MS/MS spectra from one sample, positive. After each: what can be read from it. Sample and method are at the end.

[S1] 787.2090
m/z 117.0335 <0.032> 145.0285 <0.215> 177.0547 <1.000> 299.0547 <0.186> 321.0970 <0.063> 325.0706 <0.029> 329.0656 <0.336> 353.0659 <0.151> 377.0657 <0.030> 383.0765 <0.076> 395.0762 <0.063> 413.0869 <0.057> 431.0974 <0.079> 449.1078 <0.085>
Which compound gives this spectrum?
[M+H]+ of C37H38O19: COc1cc(C=CC(=O)OCC2OC(OC3C(c4c(O)cc5oc(-c6ccc(O)c(O)c6)cc(=O)c5c4O)OC(CO)C(O)C3O)C(O)C(O)C2O)ccc1O, or an isomer much like it. Estimated probability 0.99. tR 145 s.
Candidates for C37H38O19 [M+H]+, with the chance of each: COc1cc(C=CC(=O)OCC2OC(OC3C(c4c(O)cc5oc(-c6ccc(O)c(O)c6)cc(=O)c5c4O)OC(CO)C(O)C3O)C(O)C(O)C2O)ccc1O: 0.19; 7-O-(6-feruoylglucosyl)isoorientin, COc1cc(C=CC(=O)OCC2OC(Oc3cc4oc(-c5ccc(O)c(O)c5)cc(=O)c4c(O)c3C3OC(CO)C(O)C(O)C3O)C(O)C(O)C2O)ccc1O: 0.08; not listed: 0.73
Peak assignments: 145.0285 C9H5O2+; 177.0547 C10H9O3+; 299.0547 C16H11O6+; 321.0970 C16H17O7+; 329.0656 C17H13O7+; 353.0659 C19H13O7+; 383.0765 C20H15O8+; 395.0762 C21H15O8+; 413.0869 C21H17O9+; 431.0974 C21H19O10+; 449.1078 C21H21O11+

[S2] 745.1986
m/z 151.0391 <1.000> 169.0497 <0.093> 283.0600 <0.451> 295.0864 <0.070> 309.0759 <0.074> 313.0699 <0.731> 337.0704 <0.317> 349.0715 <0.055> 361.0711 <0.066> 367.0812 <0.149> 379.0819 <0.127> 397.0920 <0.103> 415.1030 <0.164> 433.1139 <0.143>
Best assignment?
Ion C35H37O18+, likely [M+H]+ of C35H36O18; structure open. Class: Flavonoids. Estimated probability 0.99. tR 147 s.
Candidates for C35H36O18 [M+H]+, with the chance of each: COc1cc(C(=O)OCC2OC(OC3C(c4c(O)cc5oc(-c6ccc(O)cc6)cc(=O)c5c4O)OC(CO)C(O)C3O)C(O)C(O)C2O)ccc1O (in silico): 0.10; not listed: 0.90
Peak assignments: 151.0391 C8H7O3+; 169.0497 C8H9O4+; 283.0600 C16H11O5+; 309.0759 C18H13O5+; 313.0699 C17H13O6+; 337.0704 C19H13O6+; 349.0715 C20H13O6+; 361.0711 C21H13O6+; 367.0812 C20H15O7+; 379.0819 C21H15O7+; 397.0920 C21H17O8+; 415.1030 C21H19O9+; 433.1139 C21H21O10+

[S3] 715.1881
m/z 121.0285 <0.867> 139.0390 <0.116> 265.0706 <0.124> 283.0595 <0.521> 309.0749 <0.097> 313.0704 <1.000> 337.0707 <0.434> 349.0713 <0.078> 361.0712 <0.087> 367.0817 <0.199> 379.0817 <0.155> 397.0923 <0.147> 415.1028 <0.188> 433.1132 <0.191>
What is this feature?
Ion C34H35O17+, likely [M+H]+ of C34H34O17; structure open. Class: Flavonoids. Estimated probability 0.99. tR 151 s.
Candidates for C34H34O17 [M+H]+, with the chance of each: O=C(OCC1OC(OC2C(c3c(O)cc4oc(-c5ccc(O)cc5)cc(=O)c4c3O)OC(CO)C(O)C2O)C(O)C(O)C1O)c1ccc(O)cc1 (in silico): 0.15; O=C(OCC1OC(Oc2cc3oc(-c4ccc(O)cc4)cc(=O)c3c(O)c2C2OC(CO)C(O)C(O)C2O)C(O)C(O)C1O)c1ccc(O)cc1 (in silico): 0.06; not listed: 0.79
Peak assignments: 121.0285 C7H5O2+; 139.0390 C7H7O3+; 265.0706 C13H13O6+; 283.0595 C16H11O5+; 309.0749 C18H13O5+; 313.0704 C17H13O6+; 337.0707 C19H13O6+; 349.0713 C20H13O6+; 361.0712 C21H13O6+; 367.0817 C20H15O7+; 379.0817 C21H15O7+; 397.0923 C21H17O8+; 415.1028 C21H19O9+; 433.1132 C21H21O10+

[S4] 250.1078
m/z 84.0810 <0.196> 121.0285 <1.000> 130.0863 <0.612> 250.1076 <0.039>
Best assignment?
Ion C13H16NO4+, likely [M+H]+ of C13H15NO4; structure open. Estimated probability 0.98. tR 152 s.
Candidates for C13H15NO4 [M+H]+, with the chance of each: 1-(4-hydroxybenzoyl)piperidine-2-carboxylic acid, O=C(O)C1CCCCN1C(=O)c1ccc(O)cc1: 0.12; 1-(4-hydroxybenzoyl)-2-methylpyrrolidine-2-carboxylic acid, CC1(C(=O)O)CCCN1C(=O)c1ccc(O)cc1: 0.05; not listed: 0.83
Peak assignments: 84.0810 C5H10N+; 121.0285 C7H5O2+; 130.0863 C6H12NO2+; 250.1076 C13H16NO4+ (precursor)

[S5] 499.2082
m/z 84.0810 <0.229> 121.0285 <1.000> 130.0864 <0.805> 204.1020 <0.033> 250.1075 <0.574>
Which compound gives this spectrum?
The ion is C26H31N2O8+. Estimated probability 0.96. tR 153 s.
Peak assignments: 84.0810 C5H10N+; 121.0285 C7H5O2+; 130.0864 C6H12NO2+; 250.1075 C13H16NO4+

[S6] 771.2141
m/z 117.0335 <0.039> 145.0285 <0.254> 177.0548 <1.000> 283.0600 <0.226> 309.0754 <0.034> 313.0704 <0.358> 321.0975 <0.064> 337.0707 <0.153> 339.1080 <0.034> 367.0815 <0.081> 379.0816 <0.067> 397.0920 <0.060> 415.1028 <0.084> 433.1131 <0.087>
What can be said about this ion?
The ion is C37H39O18+. Class: Flavonoids. Estimated probability 1.00. tR 159 s.
Peak assignments: 145.0285 C9H5O2+; 177.0548 C10H9O3+; 283.0600 C16H11O5+; 313.0704 C17H13O6+; 321.0975 C16H17O7+; 337.0707 C19H13O6+; 367.0815 C20H15O7+; 379.0816 C21H15O7+; 397.0920 C21H17O8+; 415.1028 C21H19O9+; 433.1131 C21H21O10+

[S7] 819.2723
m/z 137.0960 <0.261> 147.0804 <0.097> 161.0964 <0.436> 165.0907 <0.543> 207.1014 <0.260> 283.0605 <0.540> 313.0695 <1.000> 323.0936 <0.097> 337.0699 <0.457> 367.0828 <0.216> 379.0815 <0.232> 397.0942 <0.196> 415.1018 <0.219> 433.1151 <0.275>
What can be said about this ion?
No confident match or formula. tR 165 s.

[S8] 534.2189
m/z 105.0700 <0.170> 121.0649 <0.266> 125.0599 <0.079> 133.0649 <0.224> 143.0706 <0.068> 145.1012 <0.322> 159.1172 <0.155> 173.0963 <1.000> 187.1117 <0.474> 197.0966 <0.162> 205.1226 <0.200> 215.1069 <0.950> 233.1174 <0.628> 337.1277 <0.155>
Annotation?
Ion C23H36NO13+, likely [M+NH4]+ of C23H32O13; structure open. Estimated probability 1.00. tR 170 s.
Peak assignments: 105.0700 C8H9+; 121.0649 C8H9O+; 125.0599 C7H9O2+; 133.0649 C9H9O+; 143.0706 C7H11O3+; 145.1012 C11H13+; 159.1172 C12H15+; 173.0963 C12H13O+; 187.1117 C13H15O+; 197.0966 C14H13O+; 205.1226 C13H17O2+; 215.1069 C14H15O2+; 233.1174 C14H17O3+; 337.1277 C17H21O7+

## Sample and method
Organism or sample type: Cucumis melo
Instrument: q-exactive
Treatment: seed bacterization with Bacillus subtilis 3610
Material: stem
Time: 45 days plant
Title: Bacterized plants 2 - control and 3610
MassIVE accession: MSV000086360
